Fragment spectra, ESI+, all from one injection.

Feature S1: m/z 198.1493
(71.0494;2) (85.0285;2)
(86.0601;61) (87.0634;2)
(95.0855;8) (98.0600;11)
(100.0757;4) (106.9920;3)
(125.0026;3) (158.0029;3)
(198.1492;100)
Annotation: Composition C11H20NO2+; not identified further. Confidence 0.99. RT 3.5 min.
Assigned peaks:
- 86.0601: C4H8NO+
- 95.0855: C7H11+
- 98.0600: C5H8NO+
- 100.0757: C5H10NO+ (loss of C6H10O)
- 198.1492: precursor

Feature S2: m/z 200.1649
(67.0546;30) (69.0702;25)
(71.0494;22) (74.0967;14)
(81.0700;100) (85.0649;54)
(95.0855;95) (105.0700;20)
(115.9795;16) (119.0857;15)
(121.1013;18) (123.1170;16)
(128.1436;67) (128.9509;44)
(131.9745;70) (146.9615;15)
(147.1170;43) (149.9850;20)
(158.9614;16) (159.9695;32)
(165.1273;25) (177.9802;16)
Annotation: Composition C11H22NO2+; not identified further. Confidence 0.96. RT 3.5 min.
Assigned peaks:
- 67.0546: C5H7+
- 69.0702: C5H9+
- 71.0494: C4H7O+
- 81.0700: C6H9+
- 85.0649: C5H9O+
- 95.0855: C7H11+
- 105.0700: C8H9+ (loss of C3H13NO2)
- 119.0857: C9H11+ (loss of C2H11NO2)
- 121.1013: C9H13+ (loss of C2H9NO2)
- 123.1170: C9H15+ (loss of C2H7NO2)
- 147.1170: C11H15+ (loss of 2 H2O + NH3)
- 165.1273: C11H17O+ (loss of H2O + NH3)

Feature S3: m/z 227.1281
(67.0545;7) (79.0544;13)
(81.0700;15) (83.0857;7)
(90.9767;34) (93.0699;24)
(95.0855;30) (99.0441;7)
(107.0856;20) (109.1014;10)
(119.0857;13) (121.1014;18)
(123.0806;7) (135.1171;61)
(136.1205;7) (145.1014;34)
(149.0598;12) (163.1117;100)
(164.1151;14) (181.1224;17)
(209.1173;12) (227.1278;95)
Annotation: Likely formula C12H18O4 ([M+H]+, ion C12H19O4+). Confidence 0.91. RT 3.5 min.
Assigned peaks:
- 67.0545: C5H7+
- 79.0544: C6H7+
- 81.0700: C6H9+
- 83.0857: C6H11+
- 93.0699: C7H9+
- 95.0855: C7H11+
- 99.0441: C5H7O2+
- 107.0856: C8H11+
- 109.1014: C8H13+
- 119.0857: C9H11+
- 121.1014: C9H13+
- 123.0806: C8H11O+
- 135.1171: C10H15+ (loss of C2H4O4)
- 145.1014: C11H13+ (loss of CH6O4)
- 149.0598: C9H9O2+ (loss of C3H10O2)
- 163.1117: C11H15O+ (loss of CH2O2 + H2O)
- 181.1224: C11H17O2+ (loss of CH2O2)
- 209.1173: C12H17O3+ (loss of H2O)
- 227.1278: precursor

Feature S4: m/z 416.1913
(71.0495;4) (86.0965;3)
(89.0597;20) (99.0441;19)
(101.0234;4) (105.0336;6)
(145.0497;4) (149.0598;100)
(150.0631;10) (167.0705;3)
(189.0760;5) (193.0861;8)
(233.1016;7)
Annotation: Likely formula C19H26O9 ([M+NH4]+, ion C19H30NO9+). Class: Benzene and substituted derivatives. Confidence 0.95. RT 3.8 min.
Candidates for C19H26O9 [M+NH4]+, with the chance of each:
- O=C(CCC(=O)OCCOCCOC(=O)c1ccccc1)OCCOCCO (in silico) 0.21
- none of these 0.79
Assigned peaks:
- 71.0495: C4H7O+
- 89.0597: C4H9O2+
- 99.0441: C5H7O2+
- 101.0234: C4H5O3+
- 105.0336: C7H5O+
- 145.0497: C6H9O4+
- 149.0598: C9H9O2+
- 189.0760: C8H13O5+
- 193.0861: C11H13O3+
- 233.1016: C10H17O6+

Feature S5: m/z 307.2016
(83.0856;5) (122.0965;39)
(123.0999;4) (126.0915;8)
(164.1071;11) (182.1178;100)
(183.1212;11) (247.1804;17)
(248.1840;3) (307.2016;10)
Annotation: Tentative composition C17H27N2O3+. Confidence 0.51. RT 3.7 min.
Assigned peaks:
- 83.0856: C6H11+
- 122.0965: C8H12N+
- 126.0915: C7H12NO+
- 164.1071: C10H14NO+
- 182.1178: C10H16NO2+
- 247.1804: C15H23N2O+ (loss of C2H4O2)
- 307.2016: precursor

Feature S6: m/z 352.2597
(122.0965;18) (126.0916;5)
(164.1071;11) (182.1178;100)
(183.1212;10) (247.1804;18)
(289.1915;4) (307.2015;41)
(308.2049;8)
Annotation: Tentative composition C19H34N3O3+. Confidence 0.82. RT 3.7 min.
Assigned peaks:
- 122.0965: C8H12N+
- 126.0916: C7H12NO+
- 164.1071: C10H14NO+
- 182.1178: C10H16NO2+
- 247.1804: C15H23N2O+
- 289.1915: C17H25N2O2+ (loss of C2H9NO)
- 307.2015: C17H27N2O3+ (loss of C2H7N)

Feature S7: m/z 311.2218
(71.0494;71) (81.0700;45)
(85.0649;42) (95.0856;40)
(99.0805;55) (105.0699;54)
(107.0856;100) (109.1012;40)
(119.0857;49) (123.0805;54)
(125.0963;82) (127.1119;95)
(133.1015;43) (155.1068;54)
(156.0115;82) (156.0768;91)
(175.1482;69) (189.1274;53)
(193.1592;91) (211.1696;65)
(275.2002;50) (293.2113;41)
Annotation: Composition C18H31O4+; not identified further. Confidence 1.00. RT 3.5 min.
Assigned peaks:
- 71.0494: C4H7O+
- 81.0700: C6H9+
- 85.0649: C5H9O+
- 95.0856: C7H11+
- 99.0805: C6H11O+
- 105.0699: C8H9+
- 107.0856: C8H11+
- 109.1012: C8H13+
- 119.0857: C9H11+
- 123.0805: C8H11O+
- 125.0963: C8H13O+
- 127.1119: C8H15O+
- 133.1015: C10H13+
- 155.1068: C9H15O2+
- 175.1482: C13H19+
- 193.1592: C13H21O+
- 211.1696: C13H23O2+
- 275.2002: C18H27O2+ (loss of 2 H2O)
- 293.2113: C18H29O3+ (loss of H2O)

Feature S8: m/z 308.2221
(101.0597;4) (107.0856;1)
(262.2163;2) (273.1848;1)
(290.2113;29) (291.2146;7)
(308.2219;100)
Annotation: Composition C18H30NO3+; not identified further. Confidence 1.00. RT 3.5 min.
Assigned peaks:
- 101.0597: C5H9O2+
- 262.2163: C17H28NO+ (loss of CH2O2)
- 290.2113: C18H28NO2+ (loss of H2O)
- 308.2219: precursor

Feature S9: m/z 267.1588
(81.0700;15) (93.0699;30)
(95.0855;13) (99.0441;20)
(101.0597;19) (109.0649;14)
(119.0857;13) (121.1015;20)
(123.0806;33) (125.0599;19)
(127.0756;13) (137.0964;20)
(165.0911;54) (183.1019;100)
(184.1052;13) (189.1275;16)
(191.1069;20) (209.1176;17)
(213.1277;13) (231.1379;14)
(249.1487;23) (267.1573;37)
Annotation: Composition C15H23O4+; not identified further. Confidence 1.00. RT 3.6 min.
Assigned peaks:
- 81.0700: C6H9+
- 93.0699: C7H9+
- 95.0855: C7H11+
- 99.0441: C5H7O2+
- 101.0597: C5H9O2+
- 109.0649: C7H9O+
- 119.0857: C9H11+
- 121.1015: C9H13+
- 123.0806: C8H11O+
- 125.0599: C7H9O2+
- 127.0756: C7H11O2+
- 137.0964: C9H13O+
- 165.0911: C10H13O2+
- 183.1019: C10H15O3+ (loss of C5H8O)
- 189.1275: C13H17O+ (loss of C2H6O3)
- 191.1069: C12H15O2+ (loss of C3H8O2)
- 209.1176: C12H17O3+ (loss of C3H6O)
- 213.1277: C15H17O+ (loss of 3 H2O)
- 231.1379: C15H19O2+ (loss of 2 H2O)
- 249.1487: C15H21O3+ (loss of H2O)
- 267.1573: precursor

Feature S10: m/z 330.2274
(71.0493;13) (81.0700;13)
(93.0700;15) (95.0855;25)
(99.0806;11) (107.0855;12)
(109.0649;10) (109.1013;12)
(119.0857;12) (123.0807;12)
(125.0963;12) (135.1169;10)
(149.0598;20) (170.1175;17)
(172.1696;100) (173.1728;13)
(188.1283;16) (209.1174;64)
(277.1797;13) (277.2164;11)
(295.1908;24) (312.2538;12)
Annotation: Composition C17H32NO5+; not identified further. Confidence 0.92. RT 3.7 min.
Assigned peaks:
- 71.0493: C4H7O+
- 81.0700: C6H9+
- 93.0700: C7H9+
- 95.0855: C7H11+
- 99.0806: C6H11O+
- 107.0855: C8H11+
- 109.0649: C7H9O+
- 109.1013: C8H13+
- 119.0857: C9H11+
- 123.0807: C8H11O+
- 125.0963: C8H13O+
- 135.1169: C10H15+
- 149.0598: C9H9O2+
- 170.1175: C9H16NO2+
- 172.1696: C10H22NO+
- 188.1283: C9H18NO3+
- 277.1797: C17H25O3+ (loss of 2 H2O + NH3)
- 295.1908: C17H27O4+ (loss of H2O + NH3)

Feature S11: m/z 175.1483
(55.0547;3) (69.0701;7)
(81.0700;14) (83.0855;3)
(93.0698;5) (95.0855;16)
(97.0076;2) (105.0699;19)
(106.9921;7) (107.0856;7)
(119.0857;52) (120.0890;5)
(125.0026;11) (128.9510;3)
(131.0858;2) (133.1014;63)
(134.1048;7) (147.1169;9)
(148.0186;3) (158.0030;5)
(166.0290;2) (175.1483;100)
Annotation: Composition C13H19+; not identified further. Confidence 1.00. RT 3.7 min.
Candidates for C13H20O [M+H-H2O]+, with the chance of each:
- 2,5,5-trimethyl-1,3,6,7-tetrahydronaphthalen-2-ol, CC1(O)CC=C2C(=CCCC2(C)C)C1 0.12
- CC1=CC2=CC(O)CC(C)(C)C2CC1 (in silico) 0.03
- none of these 0.85
Assigned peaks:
- 55.0547: C4H7+
- 69.0701: C5H9+
- 81.0700: C6H9+ (loss of C7H10)
- 83.0855: C6H11+ (loss of C7H8)
- 93.0698: C7H9+ (loss of C6H10)
- 95.0855: C7H11+ (loss of C6H8)
- 105.0699: C8H9+ (loss of C5H10)
- 107.0856: C8H11+ (loss of C5H8)
- 119.0857: C9H11+ (loss of C4H8)
- 133.1014: C10H13+ (loss of C3H6)
- 147.1169: C11H15+ (loss of C2H4)
- 175.1483: precursor

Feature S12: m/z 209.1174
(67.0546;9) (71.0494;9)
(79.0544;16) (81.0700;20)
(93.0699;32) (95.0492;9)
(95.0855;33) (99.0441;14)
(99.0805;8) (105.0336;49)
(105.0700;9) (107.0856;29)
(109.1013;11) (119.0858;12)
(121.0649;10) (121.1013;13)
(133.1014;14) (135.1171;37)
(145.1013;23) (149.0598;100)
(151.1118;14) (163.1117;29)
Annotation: Composition C12H17O3+; not identified further. Confidence 1.00. RT 3.5 min.
Assigned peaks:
- 67.0546: C5H7+
- 71.0494: C4H7O+
- 79.0544: C6H7+
- 81.0700: C6H9+
- 93.0699: C7H9+
- 95.0492: C6H7O+
- 95.0855: C7H11+
- 99.0441: C5H7O2+
- 99.0805: C6H11O+
- 105.0336: C7H5O+
- 105.0700: C8H9+
- 107.0856: C8H11+
- 109.1013: C8H13+
- 119.0858: C9H11+ (loss of C3H6O3)
- 121.0649: C8H9O+ (loss of C4H8O2)
- 121.1013: C9H13+ (loss of C3H4O3)
- 133.1014: C10H13+ (loss of C2H4O3)
- 135.1171: C10H15+ (loss of C2H2O3)
- 145.1013: C11H13+ (loss of CH2O2 + H2O)
- 149.0598: C9H9O2+ (loss of C3H8O)
- 151.1118: C10H15O+ (loss of C2H2O2)
- 163.1117: C11H15O+ (loss of CH2O2)

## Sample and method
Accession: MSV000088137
